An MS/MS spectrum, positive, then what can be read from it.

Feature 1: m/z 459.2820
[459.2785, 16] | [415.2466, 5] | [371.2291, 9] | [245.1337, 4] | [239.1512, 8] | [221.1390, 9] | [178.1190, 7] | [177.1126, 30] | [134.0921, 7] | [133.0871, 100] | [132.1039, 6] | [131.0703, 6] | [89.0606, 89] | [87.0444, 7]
Level 3: C20H42O11 | [M+H]+ | decaethylene glycol or isomer | O(CCO)CCOCCOCCOCCOCCOCCOCCOCCOCCO. RT = 0.7 min.
Fragment ions: 87.0444 = C4H7O2+; 89.0606 = C4H9O2+; 131.0703 = C6H11O3+; 133.0871 = C6H13O3+; 177.1126 = C8H17O4+; 221.1390 = C10H21O5+; 371.2291 = C16H35O9+ (loss of C4H8O2); 459.2785 = C20H43O11+ (precursor)

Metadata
Source: Homo sapiens
Instrument: maXis
Preparation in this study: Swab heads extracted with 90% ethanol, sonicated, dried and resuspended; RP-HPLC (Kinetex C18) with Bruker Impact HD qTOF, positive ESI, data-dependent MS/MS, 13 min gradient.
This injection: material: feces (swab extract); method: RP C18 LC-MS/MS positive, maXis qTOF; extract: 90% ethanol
Title: AMG 500 antibiotics 09222016
